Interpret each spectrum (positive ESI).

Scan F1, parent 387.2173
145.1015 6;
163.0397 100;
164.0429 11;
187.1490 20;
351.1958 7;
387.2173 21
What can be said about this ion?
Ion formula C23H31O5+; adduct and structure open. Likely class: Benzofurans. Estimated probability 0.99. It comes off at 239 s.
Peak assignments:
387.2173 = C23H31O5+ precursor
351.1958 = C23H27O3+ (2 H2O lost)
187.1490 = C14H19+
163.0397 = C9H7O3+
145.1015 = C11H13+

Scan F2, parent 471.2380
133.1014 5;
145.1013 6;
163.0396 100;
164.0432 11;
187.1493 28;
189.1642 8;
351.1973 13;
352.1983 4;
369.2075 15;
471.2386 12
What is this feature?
Ion formula C27H35O7+; adduct and structure open. Likely class: Benzofurans. Estimated probability 0.99. It comes off at 275 s.
Peak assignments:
471.2386 = C27H35O7+ precursor
369.2075 = C23H29O4+
351.1973 = C23H27O3+
189.1642 = C14H21+
187.1493 = C14H19+
163.0396 = C9H7O3+
145.1013 = C11H13+
133.1014 = C10H13+

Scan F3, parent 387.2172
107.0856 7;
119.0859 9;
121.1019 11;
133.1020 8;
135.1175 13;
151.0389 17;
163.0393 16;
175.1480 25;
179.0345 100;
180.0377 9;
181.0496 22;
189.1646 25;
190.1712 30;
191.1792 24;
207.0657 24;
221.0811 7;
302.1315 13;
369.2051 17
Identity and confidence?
Likely formula C23H30O5 ([M+H]+, ion C23H31O5+). Estimated probability 0.98. It comes off at 278 s.
Peak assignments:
221.0811 = C12H13O4+
207.0657 = C11H11O4+
191.1792 = C14H23+
190.1712 = C14H22+•
189.1646 = C14H21+
181.0496 = C9H9O4+
179.0345 = C9H7O4+
175.1480 = C13H19+
163.0393 = C9H7O3+
151.0389 = C8H7O3+
135.1175 = C10H15+
133.1020 = C10H13+
121.1019 = C9H13+
119.0859 = C9H11+
107.0856 = C8H11+
Candidates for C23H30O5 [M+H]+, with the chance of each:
Stachybotrydial, CC1CCC2C(C)(C)C(O)CCC2(C)C12Cc1c(O)cc(C=O)c(C=O)c1O2, p=23%
Stachybotrane A, CC1CCC2C(C)(C)C(O)CCC2(C)C12Cc1c(O)cc3c(c1O2)COC3=O, p=13%
Stachartin B, CC1CCC2C(C)(C)C(O)CCC2(C)C12Cc1c(O)cc3c(c1O2)C(=O)OC3, p=11%
none of these, p=53%

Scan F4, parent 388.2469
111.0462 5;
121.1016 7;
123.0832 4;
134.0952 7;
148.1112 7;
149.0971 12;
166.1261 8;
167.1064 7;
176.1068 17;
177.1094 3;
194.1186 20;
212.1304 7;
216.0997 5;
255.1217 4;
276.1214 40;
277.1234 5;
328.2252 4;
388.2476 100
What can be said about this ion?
Ion formula C21H35NNaO4+; adduct and structure open. This ion alone may not settle the call. Estimated probability 0.92. It comes off at 346 s.
Peak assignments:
388.2476 = C21H35NNaO4+ precursor
328.2252 = C19H31NNaO2+ (C2H4O2 lost)
276.1214 = C13H19NNaO4+
216.0997 = C11H15NNaO2+
194.1186 = C11H16NO2+
176.1068 = C11H14NO+
167.1064 = C10H15O2+
149.0971 = C10H13O+
134.0952 = C7H13NNa+
121.1016 = C9H13+

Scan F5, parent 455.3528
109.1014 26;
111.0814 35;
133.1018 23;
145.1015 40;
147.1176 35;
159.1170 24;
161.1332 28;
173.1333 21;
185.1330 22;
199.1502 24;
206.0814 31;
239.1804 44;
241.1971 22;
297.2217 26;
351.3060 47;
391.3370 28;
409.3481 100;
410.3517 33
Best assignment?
Level 3: related to the [M+H]+ ion of Dehydroeburicoic acid, C=C(CCC(C(=O)O)C1CCC2(C)C3=CCC4C(C)(CCC(O)C4(C)C)C3=CCC12C)C(C)C, with -CH2 (-14.0157 Da). So [M+H]+ of C30H46O3. The link is tentative. It comes off at 305 s.
Peak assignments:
409.3481 = C29H45O+ (CH2O2 lost)
391.3370 = C29H43+ (CH2O2 + H2O lost)
297.2217 = C21H29O+
239.1804 = C18H23+
185.1330 = C14H17+
173.1333 = C13H17+
161.1332 = C12H17+
159.1170 = C12H15+
147.1176 = C11H15+
145.1015 = C11H13+
133.1018 = C10H13+
109.1014 = C8H13+

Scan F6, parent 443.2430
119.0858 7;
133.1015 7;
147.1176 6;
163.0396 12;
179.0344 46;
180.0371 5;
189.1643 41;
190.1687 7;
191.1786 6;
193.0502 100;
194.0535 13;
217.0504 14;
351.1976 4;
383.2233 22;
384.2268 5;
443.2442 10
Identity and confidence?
Ion formula C26H35O6+; adduct and structure open. Estimated probability 0.99. It comes off at 310 s.
Peak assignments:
443.2442 = C26H35O6+ precursor
383.2233 = C24H31O4+ (C2H4O2 lost)
351.1976 = C23H27O3+ (C3H8O3 lost)
217.0504 = C12H9O4+
193.0502 = C10H9O4+
189.1643 = C14H21+
179.0344 = C9H7O4+
163.0396 = C9H7O3+
147.1176 = C11H15+
133.1015 = C10H13+
119.0858 = C9H11+

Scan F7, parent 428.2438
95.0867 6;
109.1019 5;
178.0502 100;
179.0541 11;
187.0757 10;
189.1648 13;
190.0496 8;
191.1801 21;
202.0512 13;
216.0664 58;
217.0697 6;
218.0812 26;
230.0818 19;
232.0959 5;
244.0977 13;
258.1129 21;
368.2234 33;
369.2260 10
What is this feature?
Formula C25H33NO5, ion [M+H]+. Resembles Stachybomycin E (CC(=O)OC1CCC2(C)C(CCC(C)C23Cc2c(O)cc4c(c2O3)CNC4=O)C1(C)C) but not peak for peak; possibly an isomer. Compound class: Organoheterocyclic compounds > Isoindoles and derivatives. It comes off at 276 s.
Peak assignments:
368.2234 = C23H30NO3+ (C2H4O2 lost)
258.1129 = C15H16NO3+
230.0818 = C13H12NO3+
218.0812 = C12H12NO3+
216.0664 = C12H10NO3+
191.1801 = C14H23+
178.0502 = C9H8NO3+

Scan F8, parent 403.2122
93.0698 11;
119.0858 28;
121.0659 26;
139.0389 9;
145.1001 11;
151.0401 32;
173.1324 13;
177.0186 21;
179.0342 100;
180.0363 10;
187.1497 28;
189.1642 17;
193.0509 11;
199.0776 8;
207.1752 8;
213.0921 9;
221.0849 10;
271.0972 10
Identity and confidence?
Likely formula C23H30O6 ([M+H]+, ion C23H31O6+). Estimated probability 0.91. It comes off at 254 s.
Peak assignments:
271.0972 = C16H15O4+
213.0921 = C14H13O2+
207.1752 = C14H23O+
193.0509 = C10H9O4+
189.1642 = C14H21+
187.1497 = C14H19+
179.0342 = C9H7O4+
177.0186 = C9H5O4+
173.1324 = C13H17+
151.0401 = C8H7O3+
139.0389 = C7H7O3+
121.0659 = C8H9O+
119.0858 = C9H11+
93.0698 = C7H9+
Candidates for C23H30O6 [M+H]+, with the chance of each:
CC1CCC2C(C)(C)C(O)C(O)CC2(C)C12Cc1c(O)cc(C=O)c(C=O)c1O2, p=32%
CC1C(O)CC2C(C)(C)C(O)CCC2(C)C12Cc1c(O)cc(C=O)c(C=O)c1O2, p=21%
Stachybotrane C, CC1CCC2C(C)(C)C(O)C(O)CC2(C)C12Cc1c(O)cc3c(c1O2)COC3=O, p=6%
none of these, p=41%

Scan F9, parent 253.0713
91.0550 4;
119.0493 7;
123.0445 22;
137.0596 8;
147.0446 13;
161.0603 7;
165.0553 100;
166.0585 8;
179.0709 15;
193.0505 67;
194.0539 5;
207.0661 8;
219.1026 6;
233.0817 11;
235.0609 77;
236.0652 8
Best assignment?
Likely formula C12H12O6 ([M+H]+, ion C12H13O6+). Estimated probability 0.93. It comes off at 240 s.
Peak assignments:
235.0609 = C12H11O5+ (H2O lost)
207.0661 = C11H11O4+ (CH2O2 lost)
193.0505 = C10H9O4+ (C2H4O2 lost)
179.0709 = C10H11O3+ (C2H2O3 lost)
165.0553 = C9H9O3+ (C3H4O3 lost)
161.0603 = C10H9O2+ (C2H4O4 lost)
147.0446 = C9H7O2+
137.0596 = C8H9O2+
119.0493 = C8H7O+
91.0550 = C7H7+

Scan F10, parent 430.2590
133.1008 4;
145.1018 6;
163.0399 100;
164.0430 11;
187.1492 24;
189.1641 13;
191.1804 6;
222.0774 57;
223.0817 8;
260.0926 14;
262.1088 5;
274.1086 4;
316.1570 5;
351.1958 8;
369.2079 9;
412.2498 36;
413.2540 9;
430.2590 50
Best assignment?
Ion formula C25H36NO5+; adduct and structure open. Likely class: Isoindoles and derivatives. Estimated probability 1.00. It comes off at 251 s.
Peak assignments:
430.2590 = C25H36NO5+ precursor
412.2498 = C25H34NO4+ (H2O lost)
369.2079 = C23H29O4+ (C2H7NO lost)
351.1958 = C23H27O3+ (C2H9NO2 lost)
274.1086 = C15H16NO4+
262.1088 = C14H16NO4+
260.0926 = C14H14NO4+
222.0774 = C11H12NO4+
191.1804 = C14H23+
189.1641 = C14H21+
187.1492 = C14H19+
163.0399 = C9H7O3+
145.1018 = C11H13+
133.1008 = C10H13+

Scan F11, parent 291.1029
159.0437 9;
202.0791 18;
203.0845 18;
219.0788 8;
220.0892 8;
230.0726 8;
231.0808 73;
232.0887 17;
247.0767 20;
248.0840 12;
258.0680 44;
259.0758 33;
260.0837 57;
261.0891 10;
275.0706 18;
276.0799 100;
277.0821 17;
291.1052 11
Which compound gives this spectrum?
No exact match. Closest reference: 3-hydroxy-8-methoxy-3-methyl-2,4-dihydrobenzo[a]anthracene-1,7,12-trione, COc1cccc2c1C(=O)c1ccc3c(c1C2=O)C(=O)CC(C)(O)C3 ([M+H-H2O]+ 319.0965), shifted by -27.9949 (-CO). That gives C19H15O3+. The link is tentative. It comes off at 270 s.
Peak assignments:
291.1052 = C19H15O3+ precursor
276.0799 = C18H12O3+•
275.0706 = C18H11O3+ (CH4 lost)
260.0837 = C18H12O2+•
259.0758 = C18H11O2+ (CH4O lost)
258.0680 = C18H10O2+•
248.0840 = C17H12O2+•
247.0767 = C17H11O2+ (C2H4O lost)
232.0887 = C17H12O+•
231.0808 = C17H11O+ (C2H4O2 lost)
202.0791 = C16H10+•

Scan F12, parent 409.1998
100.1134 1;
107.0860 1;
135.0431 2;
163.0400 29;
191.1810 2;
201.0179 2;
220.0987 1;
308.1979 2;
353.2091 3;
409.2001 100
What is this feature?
Likely formula C23H30O5 ([M+Na]+, ion C23H30NaO5+). This ion alone may not settle the call. Estimated probability 0.92. It comes off at 282 s.
Peak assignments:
409.2001 = C23H30NaO5+ precursor
353.2091 = C21H30NaO3+ (C2O2 lost)
163.0400 = C9H7O3+
135.0431 = C6H8NaO2+
107.0860 = C8H11+

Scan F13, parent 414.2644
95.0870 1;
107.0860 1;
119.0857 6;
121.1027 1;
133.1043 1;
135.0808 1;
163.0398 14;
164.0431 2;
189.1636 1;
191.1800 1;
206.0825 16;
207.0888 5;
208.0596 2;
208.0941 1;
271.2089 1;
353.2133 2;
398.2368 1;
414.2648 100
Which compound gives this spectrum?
Likely formula C25H35NO4 ([M+H]+, ion C25H36NO4+). Estimated probability 0.98. It comes off at 276 s.
Peak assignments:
414.2648 = C25H36NO4+ precursor
353.2133 = C23H29O3+ (C2H7NO lost)
206.0825 = C11H12NO3+
191.1800 = C14H23+
189.1636 = C14H21+
163.0398 = C9H7O3+
135.0808 = C9H11O+
119.0857 = C9H11+
107.0860 = C8H11+

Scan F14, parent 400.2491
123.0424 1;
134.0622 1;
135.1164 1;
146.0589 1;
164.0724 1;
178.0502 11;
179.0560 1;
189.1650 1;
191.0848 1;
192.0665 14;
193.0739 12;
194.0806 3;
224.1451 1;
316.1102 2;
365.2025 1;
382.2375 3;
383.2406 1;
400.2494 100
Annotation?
Likely formula C24H33NO4 ([M+H]+, ion C24H34NO4+). Estimated probability 0.97. It comes off at 230 s.
Peak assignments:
400.2494 = C24H34NO4+ precursor
382.2375 = C24H32NO3+ (H2O lost)
224.1451 = C16H18N+
193.0739 = C10H11NO3+•
192.0665 = C10H10NO3+
189.1650 = C14H21+
178.0502 = C9H8NO3+
135.1164 = C10H15+
Candidates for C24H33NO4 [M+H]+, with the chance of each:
CC1NC(=O)c2cc(O)c3c(c21)OC12CCC(O)C(C)(C)C1CCC(C)C2(C)C3, p=12%
COc1cc2c(c3c1CC1(O3)C(C)CCC3C(C)(C)C(O)CCC31C)CNC2=O (in silico), p=6%
CC1CCC2C(C)(C)C(O)CCC23Oc2c(c(O)cc4c2CN(C)C4=O)CC13C, p=4%
Stachybotrin E, CC1CCC2C(C)(C)C(O)CCC2(C)C12Cc1c(O)cc3c(c1O2)CN(C)C3=O, p=3%
none of these, p=75%

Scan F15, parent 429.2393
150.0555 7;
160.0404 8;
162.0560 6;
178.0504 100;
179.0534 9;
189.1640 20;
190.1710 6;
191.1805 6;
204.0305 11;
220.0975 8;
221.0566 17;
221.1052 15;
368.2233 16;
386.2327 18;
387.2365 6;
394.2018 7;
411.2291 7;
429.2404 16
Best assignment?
Likely formula C24H32N2O5 ([M+H]+, ion C24H33N2O5+). Likely class: Isoindoles and derivatives. Estimated probability 0.99. It comes off at 235 s.
Peak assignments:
429.2404 = C24H33N2O5+ precursor
411.2291 = C24H31N2O4+ (H2O lost)
394.2018 = C24H28NO4+ (H2O + NH3 lost)
386.2327 = C23H32NO4+ (HNCO lost)
368.2233 = C23H30NO3+ (CH3NO2 lost)
221.1052 = C12H15NO3+•
221.0566 = C10H9N2O4+
220.0975 = C12H14NO3+
204.0305 = C10H6NO4+
191.1805 = C14H23+
189.1640 = C14H21+
178.0504 = C9H8NO3+
162.0560 = C9H8NO2+
160.0404 = C9H6NO2+
150.0555 = C8H8NO2+

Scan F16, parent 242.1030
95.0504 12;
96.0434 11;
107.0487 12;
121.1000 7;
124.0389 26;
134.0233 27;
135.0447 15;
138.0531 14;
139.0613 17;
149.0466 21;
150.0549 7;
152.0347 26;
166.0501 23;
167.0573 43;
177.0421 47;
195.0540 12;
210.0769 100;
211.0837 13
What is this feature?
Likely formula C11H15NO5 ([M+H]+, ion C11H16NO5+). Likely class: Benzene and substituted derivatives. Estimated probability 0.97. It comes off at 242 s.
Peak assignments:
211.0837 = C10H13NO4+•
210.0769 = C10H12NO4+ (CH4O lost)
195.0540 = C9H9NO4+•
177.0421 = C9H7NO3+•
167.0573 = C8H9NO3+•
166.0501 = C8H8NO3+ (C3H8O2 lost)
152.0347 = C7H6NO3+ (C4H10O2 lost)
150.0549 = C8H8NO2+ (C3H8O3 lost)
139.0613 = C4H11O5+
135.0447 = C8H7O2+
124.0389 = C6H6NO2+
107.0487 = C7H7O+
95.0504 = C6H7O+
Candidates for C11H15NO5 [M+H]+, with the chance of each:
Methyl 2-amino-3,4,5-trimethoxybenzoate, COC(=O)c1cc(OC)c(OC)c(OC)c1N, p=30%
methyl 6-amino-2,3,4-trimethoxybenzoate, COC(=O)c1c(N)cc(OC)c(OC)c1OC, p=7%
methyl 2-amino-3,4,6-trimethoxybenzoate, COC(=O)c1c(OC)cc(OC)c(OC)c1N, p=4%
none of these, p=59%

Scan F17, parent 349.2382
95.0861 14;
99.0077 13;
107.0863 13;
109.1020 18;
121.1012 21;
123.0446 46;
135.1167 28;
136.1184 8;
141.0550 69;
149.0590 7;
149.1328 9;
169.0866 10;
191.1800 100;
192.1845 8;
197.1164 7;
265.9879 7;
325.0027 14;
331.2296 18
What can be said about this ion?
Likely formula C21H32O4 ([M+H]+, ion C21H33O4+). Estimated probability 0.97. It comes off at 258 s.
Peak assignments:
191.1800 = C14H23+
169.0866 = C9H13O3+
149.1328 = C11H17+
141.0550 = C7H9O3+
135.1167 = C10H15+
121.1012 = C9H13+
109.1020 = C8H13+
107.0863 = C8H11+
99.0077 = C4H3O3+
95.0861 = C7H11+
Candidates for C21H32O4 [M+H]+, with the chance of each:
CC1CC(=O)C2=C(O1)OC1(C)CCC3C(C)(C)C(O)CCC3(C)C1C2 (in silico), p=11%
CC1CC(=O)C2=C(O1)OC1(C)CCC3C(C)(C)CCC(O)C3(C)C1C2 (in silico), p=4%
none of these, p=85%

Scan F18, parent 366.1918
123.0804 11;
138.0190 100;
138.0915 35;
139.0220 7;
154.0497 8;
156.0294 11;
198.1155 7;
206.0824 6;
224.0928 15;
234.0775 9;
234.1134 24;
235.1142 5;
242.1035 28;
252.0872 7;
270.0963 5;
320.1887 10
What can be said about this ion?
Likely formula C19H27NO6 ([M+H]+, ion C19H28NO6+). Estimated probability 0.95. It comes off at 296 s.
Peak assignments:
252.0872 = C12H14NO5+
242.1035 = C11H16NO5+
234.1134 = C13H16NO3+
234.0775 = C12H12NO4+
224.0928 = C11H14NO4+
206.0824 = C11H12NO3+
156.0294 = C6H6NO4+
154.0497 = C7H8NO3+
138.0915 = C8H12NO+
138.0190 = C6H4NO3+
123.0804 = C8H11O+
Candidates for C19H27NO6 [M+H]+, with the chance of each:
Harzianic acid, CCCC=CC=CC(O)=C1C(=O)C(CC(O)(C(=O)O)C(C)C)N(C)C1=O, p=45%
none of these, p=55%

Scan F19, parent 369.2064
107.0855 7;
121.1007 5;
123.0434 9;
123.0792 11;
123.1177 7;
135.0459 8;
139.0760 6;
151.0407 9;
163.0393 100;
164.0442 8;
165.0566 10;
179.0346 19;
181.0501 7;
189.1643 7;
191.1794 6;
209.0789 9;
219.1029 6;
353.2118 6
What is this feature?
Ion formula C23H29O4+; adduct and structure open. This ion alone may not settle the call. Estimated probability 0.98. It comes off at 284 s.
Peak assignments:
219.1029 = C13H15O3+
191.1794 = C14H23+
189.1643 = C14H21+
181.0501 = C9H9O4+
179.0346 = C9H7O4+
163.0393 = C9H7O3+
139.0760 = C8H11O2+
123.1177 = C9H15+
121.1007 = C9H13+
107.0855 = C8H11+

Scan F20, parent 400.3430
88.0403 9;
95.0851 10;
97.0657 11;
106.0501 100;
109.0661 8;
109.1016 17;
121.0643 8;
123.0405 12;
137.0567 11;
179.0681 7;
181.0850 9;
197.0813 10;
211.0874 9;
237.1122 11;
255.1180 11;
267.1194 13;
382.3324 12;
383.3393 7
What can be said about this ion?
Ion formula C23H46NO4+; adduct and structure open. Estimated probability 1.00. It comes off at 381 s.
Peak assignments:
382.3324 = C23H44NO3+ (H2O lost)
121.0643 = C8H9O+
109.1016 = C8H13+
109.0661 = C7H9O+
106.0501 = C3H8NO3+
97.0657 = C6H9O+
95.0851 = C7H11+
88.0403 = C3H6NO2+

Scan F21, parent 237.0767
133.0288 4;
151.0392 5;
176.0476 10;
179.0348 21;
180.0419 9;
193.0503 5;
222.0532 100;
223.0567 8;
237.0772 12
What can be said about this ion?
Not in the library, but it fragments like reticulol (COc1c(O)cc2cc(C)oc(=O)c2c1O) offset by +14.0157 = +CH2. So [M+H]+ of C12H12O5. Reads as one more CH2 (methylated form or homolog). It comes off at 230 s.
Peak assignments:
237.0772 = C12H13O5+ precursor
222.0532 = C11H10O5+•
193.0503 = C10H9O4+ (C2H4O lost)
179.0348 = C9H7O4+ (C3H6O lost)
151.0392 = C8H7O3+ (C4H6O2 lost)
133.0288 = C8H5O2+

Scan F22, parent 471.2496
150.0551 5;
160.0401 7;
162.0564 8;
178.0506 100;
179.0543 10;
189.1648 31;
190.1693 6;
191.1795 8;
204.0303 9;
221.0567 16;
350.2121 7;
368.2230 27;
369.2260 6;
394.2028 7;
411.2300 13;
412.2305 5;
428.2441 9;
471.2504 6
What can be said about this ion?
Likely formula C26H34N2O6 ([M+H]+, ion C26H35N2O6+). Estimated probability 0.99. It comes off at 250 s.
Peak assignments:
471.2504 = C26H35N2O6+ precursor
428.2441 = C25H34NO5+ (HNCO lost)
411.2300 = C24H31N2O4+ (C2H4O2 lost)
394.2028 = C24H28NO4+ (C2H7NO2 lost)
368.2230 = C23H30NO3+
350.2121 = C23H28NO2+
221.0567 = C10H9N2O4+
204.0303 = C10H6NO4+
191.1795 = C14H23+
189.1648 = C14H21+
178.0506 = C9H8NO3+
162.0564 = C9H8NO2+
160.0401 = C9H6NO2+
150.0551 = C8H8NO2+
Candidates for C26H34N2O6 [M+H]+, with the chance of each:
CC(=O)OC1CCC2(C)C(CCC(C)C23Cc2c(O)cc4c(c2O3)CN(C(N)=O)C4=O)C1(C)C (in silico), p=7%
CC(=O)OC1CCC23Oc4c(c(O)cc5c4CN(C(N)=O)C5=O)CC2(C)C(C)CCC3C1(C)C (in silico), p=4%
none of these, p=89%

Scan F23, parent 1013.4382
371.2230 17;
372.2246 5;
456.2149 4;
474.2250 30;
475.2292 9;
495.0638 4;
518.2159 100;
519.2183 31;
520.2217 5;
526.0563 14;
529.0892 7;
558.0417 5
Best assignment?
Ion formula C56H66N2NaO14+; adduct and structure open. Estimated probability 0.99. It comes off at 262 s.
Peak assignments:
518.2159 = C28H33NNaO7+
456.2149 = C27H31NNaO4+
371.2230 = C23H31O4+

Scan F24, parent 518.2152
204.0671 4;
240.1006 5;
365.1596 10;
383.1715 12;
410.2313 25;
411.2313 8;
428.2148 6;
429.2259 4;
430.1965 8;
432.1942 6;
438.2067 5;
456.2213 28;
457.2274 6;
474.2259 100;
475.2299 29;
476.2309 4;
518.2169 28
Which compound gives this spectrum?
Ion formula C28H33NNaO7+; adduct and structure open. Likely class: Cytochalasans. Estimated probability 1.00. It comes off at 261 s.
Peak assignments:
518.2169 = C28H33NNaO7+ precursor
474.2259 = C27H33NNaO5+ (CO2 lost)
438.2067 = C27H29NNaO3+ (CH4O4 lost)
411.2313 = C27H32NaO2+
383.1715 = C20H26NNaO5+•
240.1006 = C13H15NNaO2+
204.0671 = C11H10NO3+

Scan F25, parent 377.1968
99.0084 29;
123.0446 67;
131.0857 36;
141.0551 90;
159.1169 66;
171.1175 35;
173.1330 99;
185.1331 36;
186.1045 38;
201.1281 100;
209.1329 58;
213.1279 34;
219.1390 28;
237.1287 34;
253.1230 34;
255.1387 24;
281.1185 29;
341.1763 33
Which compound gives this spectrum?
Putatively 8-hydroxy-2,7,7,11,15-pentamethyl-5,12,16-trioxapentacyclo[9.8.0.0,.0,.0,]nonadec-13(18)-ene-3,17-dione (C21H28O6, [M+H]+): C1(C)(C)C2OC2C(=O)C2(C)C3CC4=C(CC(C)OC4=O)OC3(C)CCC12O. It comes off at 229 s.
Peak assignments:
341.1763 = C21H25O4+ (2 H2O lost)
281.1185 = C18H17O3+ (C3H12O3 lost)
255.1387 = C17H19O2+
219.1390 = C14H19O2+
213.1279 = C15H17O+
209.1329 = C16H17+
201.1281 = C14H17O+
186.1045 = C13H14O+•
185.1331 = C14H17+
173.1330 = C13H17+
171.1175 = C13H15+
159.1169 = C12H15+
141.0551 = C7H9O3+
131.0857 = C10H11+
99.0084 = C4H3O3+

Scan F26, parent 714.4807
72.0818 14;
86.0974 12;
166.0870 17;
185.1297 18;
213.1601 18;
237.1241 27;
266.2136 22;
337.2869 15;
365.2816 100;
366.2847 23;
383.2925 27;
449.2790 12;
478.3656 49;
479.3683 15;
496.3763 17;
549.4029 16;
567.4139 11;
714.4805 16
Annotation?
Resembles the [M+H]+ spectrum of Scopularide b (CCCCCCCCC(C)C1CC(=O)NCC(=O)NC(C(C)C)C(=O)NC(CC(C)C)C(=O)NC(C)C(=O)NC(Cc2ccccc2)C(=O)O1, m/z 700.4644); the precursor differs by +CH2. Ion C39H64N5O7+, neutral C39H63N5O7. Reads as one more CH2 (methylated form or homolog). The formula is firmer than the structure. It comes off at 345 s.
Peak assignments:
714.4805 = C39H64N5O7+ precursor
567.4139 = C30H55N4O6+
549.4029 = C30H53N4O5+
496.3763 = C27H50N3O5+
478.3656 = C27H48N3O4+
383.2925 = C21H39N2O4+
365.2816 = C21H37N2O3+
337.2869 = C20H37N2O2+
237.1241 = C12H17N2O3+
213.1601 = C11H21N2O2+
185.1297 = C9H17N2O2+
166.0870 = C9H12NO2+
86.0974 = C5H12N+
72.0818 = C4H10N+

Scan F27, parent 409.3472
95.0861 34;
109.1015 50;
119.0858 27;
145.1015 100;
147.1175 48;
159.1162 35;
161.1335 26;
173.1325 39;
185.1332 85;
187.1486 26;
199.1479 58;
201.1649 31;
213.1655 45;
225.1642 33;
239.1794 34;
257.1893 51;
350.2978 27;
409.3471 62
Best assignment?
Ion formula C29H45O+; adduct and structure open. Estimated probability 0.99. It comes off at 304 s.
Peak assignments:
409.3471 = C29H45O+ precursor
350.2978 = C26H38+•
239.1794 = C18H23+
225.1642 = C17H21+
201.1649 = C15H21+
199.1479 = C15H19+
187.1486 = C14H19+
185.1332 = C14H17+
173.1325 = C13H17+
161.1335 = C12H17+
147.1175 = C11H15+
145.1015 = C11H13+
119.0858 = C9H11+
109.1015 = C8H13+
95.0861 = C7H11+

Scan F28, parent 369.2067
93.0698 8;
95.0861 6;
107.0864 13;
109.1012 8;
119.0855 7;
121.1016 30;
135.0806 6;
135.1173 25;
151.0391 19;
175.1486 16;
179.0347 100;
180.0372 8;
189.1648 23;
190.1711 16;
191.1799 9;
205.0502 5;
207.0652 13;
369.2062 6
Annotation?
Ion formula C23H29O4+; adduct and structure open. Estimated probability 1.00. It comes off at 307 s.
Peak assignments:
369.2062 = C23H29O4+ precursor
207.0652 = C11H11O4+
205.0502 = C11H9O4+
191.1799 = C14H23+
189.1648 = C14H21+
179.0347 = C9H7O4+
175.1486 = C13H19+
151.0391 = C8H7O3+
135.1173 = C10H15+
135.0806 = C9H11O+
121.1016 = C9H13+
119.0855 = C9H11+
109.1012 = C8H13+
107.0864 = C8H11+
95.0861 = C7H11+
93.0698 = C7H9+

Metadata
Sample origin: Acremonium psammosporum
Acquired on: impact HD
Preparation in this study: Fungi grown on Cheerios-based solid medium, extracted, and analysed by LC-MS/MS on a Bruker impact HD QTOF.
Study design: Diverse fungal isolates were grown on a Cheerios-based medium and their extracts profiled by LC-MS/MS for GNPS molecular networking. Runs include fungal samples, medium controls, blanks and pooled QC.
Sample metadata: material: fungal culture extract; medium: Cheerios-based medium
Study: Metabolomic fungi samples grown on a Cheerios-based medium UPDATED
